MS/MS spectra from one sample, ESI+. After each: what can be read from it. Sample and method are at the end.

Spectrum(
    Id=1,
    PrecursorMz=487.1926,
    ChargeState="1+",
    ms2=[(85.0289, 5, "C4H5O2+"), (130.0652, 48, "C9H8N+"), (244.0967, 44, "C14H14NO3+"), (262.1073, 90, "C14H16NO4+"), (308.1126, 100, "C15H18NO6+")]
)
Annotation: C21H31N2O11+; most likely C21H27NO11 as [M+NH4]+. No structure assigned. Estimated probability 1.00. Observed at 344 s.

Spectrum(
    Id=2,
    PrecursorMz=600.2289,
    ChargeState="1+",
    ms2=[(71.0498, 18, "C4H7O+"), (85.0290, 40, "C4H5O2+"), (107.0495, 73, "C7H7O+"), (111.0444, 6, "C6H7O2+"), (129.0547, 29, "C6H9O3+"), (137.0231, 12, "C7H5O3+"), (147.0444, 7, "C9H7O2+"), (147.0651, 11, "C6H11O4+"), (229.0858, 34, "C14H13O3+"), (239.0700, 12, "C15H11O3+"), (249.1119, 35, "C14H17O4+"), (257.0807, 68, "C15H13O4+"), (275.0912, 100, "C15H15O5+")]
)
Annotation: C27H38NO14+; most likely C27H34O14 as [M+NH4]+. No structure assigned. Estimated probability 0.99. Observed at 348 s.

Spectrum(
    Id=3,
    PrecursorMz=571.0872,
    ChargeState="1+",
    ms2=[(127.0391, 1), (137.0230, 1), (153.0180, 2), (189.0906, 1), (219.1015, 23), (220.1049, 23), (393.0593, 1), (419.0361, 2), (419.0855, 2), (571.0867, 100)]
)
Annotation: Unassigned. Observed at 355 s.

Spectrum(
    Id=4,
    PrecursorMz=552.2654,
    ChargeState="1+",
    ms2=[(71.0498, 13, "C4H7O+"), (85.0290, 26, "C4H5O2+"), (85.0654, 22, "C5H9O+"), (111.0443, 4, "C6H7O2+"), (129.0548, 20, "C6H9O3+"), (147.0653, 9, "C6H11O4+"), (167.1072, 6, "C10H15O2+"), (175.1480, 8, "C13H19+"), (191.1066, 21, "C12H15O2+"), (209.1172, 40, "C12H17O3+"), (227.1277, 100, "C12H19O4+")]
)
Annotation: C24H42NO13+; most likely C24H38O13 as [M+NH4]+. No structure assigned. Estimated probability 0.99. Observed at 339 s.
Chance of each structure for C24H38O13 [M+NH4]+: CC1OC(OCC2OC(OCCC=CCC3C(=O)CCC3CC(=O)O)C(O)C(O)C2O)C(O)C(O)C1O (in silico), p=0.19 | CC1OC(OC2C(OCCC=CCC3C(=O)CCC3CC(=O)O)OC(CO)C(O)C2O)C(O)C(O)C1O (in silico), p=0.03 | none of these, p=0.78

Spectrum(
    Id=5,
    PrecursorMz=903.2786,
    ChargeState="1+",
    ms2=[(85.0290, 6, "C4H5O2+"), (287.0548, 100, "C15H11O6+"), (449.1076, 29, "C21H21O11+"), (595.1657, 32, "C27H31O15+"), (611.1613, 8, "C27H31O16+"), (757.2216, 10, "C33H41O20+")]
)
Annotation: C39H51O24+; most likely C39H50O24 as [M+H]+. No structure assigned. Class: Flavonoids. Estimated probability 1.00. Observed at 335 s.

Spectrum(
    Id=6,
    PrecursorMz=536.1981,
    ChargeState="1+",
    ms2=[(69.0342, 10, "C4H5O+"), (85.0290, 28, "C4H5O2+"), (91.0546, 28, "C7H7+"), (97.0289, 20, "C5H5O2+"), (105.0186, 17, "C3H5O4+"), (109.0287, 56, "C6H5O2+"), (127.0391, 100, "C6H7O3+"), (145.0496, 42, "C6H9O4+"), (147.0287, 13, "C5H7O5+"), (161.0595, 20, "C10H9O2+"), (193.0859, 34, "C11H13O3+"), (213.0392, 21, "C9H9O6+"), (231.0498, 31, "C9H11O7+"), (273.0609, 10, "C11H13O8+"), (299.0618, 21, "C9H15O11+"), (339.0710, 13), (357.0812, 35, "C15H17O10+"), (375.0920, 38, "C15H19O11+")]
)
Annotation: C22H34NO14+; most likely C22H30O14 as [M+NH4]+. No structure assigned. Class: Organooxygen compounds. Estimated probability 0.98. Observed at 345 s.
Chance of each structure for C22H30O14 [M+NH4]+: O=C(O)CC(=O)OCC1OC(OCC2OC(OCc3ccccc3)C(O)C(O)C2O)C(O)C(O)C1O (in silico), p=0.18 | none of these, p=0.82

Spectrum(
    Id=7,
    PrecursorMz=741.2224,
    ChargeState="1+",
    ms2=[(71.0497, 5, "C4H7O+"), (85.0289, 5, "C4H5O2+"), (271.0600, 100, "C15H11O5+"), (287.0556, 14, "C15H11O6+"), (433.1120, 10, "C21H21O10+"), (449.1086, 6, "C21H21O11+")]
)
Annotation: C33H41O19+; most likely C33H40O19 as [M+H]+. No structure assigned. Estimated probability 0.93. Observed at 352 s.

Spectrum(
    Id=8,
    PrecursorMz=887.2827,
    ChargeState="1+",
    ms2=[(85.0288, 12, "C4H5O2+"), (271.0598, 100, "C15H11O5+"), (433.1124, 45, "C21H21O10+"), (579.1707, 52, "C27H31O14+"), (595.1647, 8, "C27H31O15+"), (741.2218, 17, "C33H41O19+")]
)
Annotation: C39H51O23+; most likely C39H50O23 as [M+H]+. No structure assigned. Class: Flavonoids. Estimated probability 0.99. Observed at 336 s.
Chance of each structure for C39H50O23 [M+H]+: CC1OC(OCC2OC(Oc3cc(O)c4c(=O)cc(-c5ccc(OC6OC(CO)C(O)C(O)C6O)cc5)oc4c3)C(OC3OC(C)C(O)C(O)C3O)C(O)C2O)C(O)C(O)C1O (in silico), p=0.06 | CC1OC(OCC2OC(Oc3ccc(-c4cc(=O)c5c(O)cc(OC6OC(CO)C(O)C(O)C6OC6OC(C)C(O)C(O)C6O)cc5o4)cc3)C(O)C(O)C2O)C(O)C(O)C1O (in silico), p=0.05 | CC1OC(OCC2OC(Oc3ccc(-c4cc(=O)c5c(O)cc(OC6OC(COC7OC(C)C(O)C(O)C7O)C(O)C(O)C6O)cc5o4)cc3)C(O)C(O)C2O)C(O)C(O)C1O (in silico), p=0.04 | none of these, p=0.85

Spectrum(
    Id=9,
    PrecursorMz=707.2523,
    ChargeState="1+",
    ms2=[(131.0492, 28, "C9H7O+"), (161.0593, 8, "C10H9O2+"), (163.0750, 21, "C10H11O2+"), (185.0573, 19, "C10H10NaO2+"), (219.0633, 4, "C10H12NaO4+"), (347.0934, 6), (349.1106, 53, "C12H22NaO10+"), (381.1309, 6, "C20H22NaO6+"), (383.1474, 13, "C20H24NaO6+"), (406.1731, 2), (423.9258, 2), (576.5893, 2), (707.2513, 100, "C32H44NaO16+ (precursor)")]
)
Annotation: C32H44NaO16+; most likely C32H44O16 as [M+Na]+. No structure assigned. Estimated probability 0.99. Observed at 341 s.

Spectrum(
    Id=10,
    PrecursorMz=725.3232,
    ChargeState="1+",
    ms2=[(85.0290, 4, "C4H5O2+"), (95.0861, 5, "C7H11+"), (109.0287, 12, "C6H5O2+"), (109.1014, 35, "C8H13+"), (119.0857, 26, "C9H11+"), (121.1011, 4, "C9H13+"), (127.0391, 22, "C6H7O3+"), (133.1009, 8, "C10H13+"), (135.1168, 59, "C10H15+"), (137.0961, 4, "C9H13O+"), (175.1480, 39, "C13H19+"), (193.1587, 82, "C13H21O+"), (211.1691, 100, "C13H23O2+"), (213.0396, 6, "C9H9O6+"), (231.0497, 6, "C9H11O7+"), (339.0703, 4, "C15H15O9+"), (357.0803, 6), (375.0932, 5, "C15H19O11+")]
)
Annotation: Tentative composition C32H53O18+. Estimated probability 0.55. Observed at 357 s.

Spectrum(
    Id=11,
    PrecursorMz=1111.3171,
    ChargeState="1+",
    ms2=[(127.0392, 4, "C6H7O3+"), (145.0285, 4, "C9H5O2+"), (177.0546, 100, "C10H9O3+"), (287.0550, 65, "C15H11O6+"), (321.0972, 13, "C16H17O7+"), (339.1072, 26, "C16H19O8+"), (747.5636, 4)]
)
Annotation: [M+H]+ of C49H58O29: COc1cc(C=CC(=O)OC2C(OC3C(Oc4c(-c5ccc(O)cc5)oc5cc(OC6OC(CO)C(OC7OC(CO)C(O)C(O)C7O)C(O)C6O)cc(O)c5c4=O)OC(CO)C(O)C3O)OC(CO)C(O)C2O)ccc1O, or an isomer much like it. Estimated probability 0.96. Observed at 334 s.

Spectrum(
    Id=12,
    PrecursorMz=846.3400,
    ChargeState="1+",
    ms2=[(102.9023, 5), (137.0597, 75, "C8H9O2+"), (161.0596, 12, "C10H9O2+"), (175.0756, 29, "C11H11O2+"), (196.1863, 5), (199.0766, 6), (251.1065, 6, "C17H15O2+"), (279.1018, 28, "C18H15O3+"), (291.1033, 7), (294.1331, 28, "C15H20NO5+"), (311.1276, 100, "C19H19O4+"), (323.1280, 39, "C20H19O4+"), (334.8064, 7), (334.8396, 8), (341.1370, 13), (432.3155, 6), (469.5005, 5), (746.2340, 7)]
)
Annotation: Ion formula C38H56NO20+; adduct and structure open. Estimated probability 0.99. Observed at 339 s.

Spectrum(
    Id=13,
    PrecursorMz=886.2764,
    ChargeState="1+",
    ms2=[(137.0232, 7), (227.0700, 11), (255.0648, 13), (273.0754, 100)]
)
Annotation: Not annotated. Observed at 350 s.

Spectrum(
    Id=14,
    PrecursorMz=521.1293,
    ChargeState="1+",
    ms2=[(85.0289, 14, "C4H5O2+"), (97.0288, 5, "C5H5O2+"), (105.0187, 6, "C3H5O4+"), (107.0496, 5, "C7H7O+"), (109.0288, 7, "C6H5O2+"), (127.0391, 14, "C6H7O3+"), (137.0233, 35, "C7H5O3+"), (145.0496, 7, "C6H9O4+"), (159.0289, 6, "C6H7O5+"), (179.0338, 10, "C9H7O4+"), (199.0753, 16, "C13H11O2+"), (227.0701, 56, "C14H11O3+"), (255.0650, 37, "C15H11O4+"), (273.0755, 100, "C15H13O5+")]
)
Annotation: Ion formula C24H25O13+; adduct and structure open. Class: Flavonoids. Estimated probability 0.99. Observed at 357 s.

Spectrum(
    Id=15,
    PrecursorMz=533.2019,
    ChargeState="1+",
    ms2=[(85.0289, 5, "C4H5O2+"), (161.0597, 11, "C10H9O2+"), (167.0702, 100, "C9H11O3+"), (175.0752, 23, "C11H11O2+"), (187.0753, 27, "C12H11O2+"), (191.0700, 13, "C11H11O3+"), (199.0751, 10, "C13H11O2+"), (281.1171, 10, "C18H17O3+"), (289.0859, 5, "C19H13O3+"), (295.0599, 15), (309.1125, 15, "C19H17O4+"), (321.1120, 13, "C20H17O4+"), (341.1380, 32, "C20H21O5+"), (353.1380, 13, "C21H21O5+")]
)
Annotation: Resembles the [M+H-H2O]+ spectrum of Dehydrodiconiferyl alcohol 4-O-beta-D-glucopyranoside (COc1cc(C2Oc3c(OC)cc(C=CCO)cc3C2CO)ccc1OC1OC(CO)C(O)C(O)C1O, m/z 503.1912); the precursor differs by +CH2O. (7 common, 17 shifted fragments) That gives C27H33O11+. The formula is firmer than the structure. Observed at 354 s.

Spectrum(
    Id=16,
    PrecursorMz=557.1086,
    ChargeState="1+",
    ms2=[(107.0496, 5, "C7H7O+"), (131.0494, 9, "C9H7O+"), (132.0527, 5), (137.0597, 10, "C8H9O2+"), (153.0182, 5, "C7H5O4+"), (161.0597, 15, "C10H9O2+"), (162.0628, 9), (163.0754, 13, "C10H11O2+"), (164.0786, 7), (179.0702, 7, "C10H11O3+"), (312.1312, 4), (395.0761, 18, "C21H15O8+"), (405.0965, 7, "C23H17O7+"), (421.0550, 24, "C22H13O9+"), (439.0664, 13, "C22H15O10+"), (511.1027, 11, "C29H19O9+"), (539.0974, 77, "C30H19O10+"), (557.1075, 100, "C30H21O11+ (precursor)")]
)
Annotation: C30H21O11+; most likely C30H20O11 as [M+H]+. No structure assigned. Estimated probability 0.98. Observed at 339 s.
Chance of each structure for C30H20O11 [M+H]+: O=C1c2c(O)cc(O)c(-c3cc(-c4cc(=O)c5c(O)cc(O)cc5o4)ccc3O)c2OC(c2ccc(O)cc2)C1O, p=0.12 | O=C1c2c(cc(O)c(-c3cc(-c4cc(=O)c5c(O)cc(O)cc5o4)ccc3O)c2O)OC(c2ccc(O)cc2)C1O (in silico), p=0.05 | none of these, p=0.83

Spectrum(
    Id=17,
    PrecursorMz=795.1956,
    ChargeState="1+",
    ms2=[(347.0946, 100, "C12H20NaO10+"), (633.1415, 39, "C27H30NaO16+"), (647.8974, 4), (795.1934, 43, "C33H40NaO21+ (precursor)")]
)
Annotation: Ion formula C33H40NaO21+; adduct and structure open. Estimated probability 0.95. Observed at 325 s.
Chance of each structure for C33H40O21 [M+Na]+: Kaempferol 3-gentiobioside-7-glucoside, O=c1c(OC2OC(COC3OC(CO)C(O)C(O)C3O)C(O)C(O)C2O)c(-c2ccc(O)cc2)oc2cc(OC3OC(CO)C(O)C(O)C3O)cc(O)c12, p=0.13 | O=c1c(OC2OC(COC3OC(CO)C(O)C(O)C3O)C(O)C(O)C2O)c(-c2ccc(OC3OC(CO)C(O)C(O)C3O)cc2)oc2cc(O)cc(O)c12, p=0.05 | O=c1cc(-c2ccc(O)c(O)c2)oc2cc(OC3OC(CO)C(O)C(O)C3OC3OC(CO)C(O)C(O)C3OC3OC(CO)C(O)C(O)C3O)cc(O)c12, p=0.05 | none of these, p=0.77

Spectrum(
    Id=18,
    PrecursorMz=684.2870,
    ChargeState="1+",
    ms2=[(137.0597, 84, "C8H9O2+"), (161.0597, 21, "C10H9O2+"), (175.0753, 28, "C11H11O2+"), (187.0753, 13, "C12H11O2+"), (199.0748, 6, "C13H11O2+"), (251.1062, 13, "C17H15O2+"), (279.1013, 38, "C18H15O3+"), (291.1007, 8), (311.1276, 100, "C19H19O4+"), (323.1277, 18, "C20H19O4+"), (341.1384, 11, "C20H21O5+")]
)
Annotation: C32H46NO15+; most likely C32H42O15 as [M+NH4]+. No structure assigned. Class: 2-arylbenzofuran flavonoids. Estimated probability 0.98. Observed at 356 s.
Chance of each structure for C32H42O15 [M+NH4]+: COc1cc(C2Oc3c(OC)cc(C=CCOC4OC(COC5OC(C)C(O)C(O)C5O)C(O)C(O)C4O)cc3C2CO)ccc1O (in silico), p=0.06 | COc1cc(C2Oc3c(OC)cc(C=CCOC4OC(CO)C(O)C(O)C4O)cc3C2COC2OC(C)C(O)C(O)C2O)ccc1O (in silico), p=0.04 | none of these, p=0.90

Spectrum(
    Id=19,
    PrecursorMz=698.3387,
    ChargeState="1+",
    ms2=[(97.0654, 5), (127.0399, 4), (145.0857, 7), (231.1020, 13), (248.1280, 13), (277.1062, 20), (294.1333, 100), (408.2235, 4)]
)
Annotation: Unassigned. Observed at 344 s.

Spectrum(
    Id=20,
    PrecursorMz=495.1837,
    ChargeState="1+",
    ms2=[(245.0635, 2, "C8H14NaO7+"), (247.1304, 4, "C13H20NaO3+"), (271.0421, 3, "C9H12NaO8+"), (289.0523, 4, "C9H14NaO9+"), (409.1826, 9, "C19H30NaO8+"), (433.1830, 3, "C21H30NaO8+"), (451.1934, 37, "C21H32NaO9+"), (495.1846, 100, "C22H32NaO11+ (precursor)")]
)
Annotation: C22H32NaO11+; most likely C22H32O11 as [M+Na]+. No structure assigned. Estimated probability 0.93. Observed at 353 s.

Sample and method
Sample origin: Brassica oleracea
Instrument: Orbitrap Fusion
Setting: botanical garden, adult live plants
Material: stem
Dataset: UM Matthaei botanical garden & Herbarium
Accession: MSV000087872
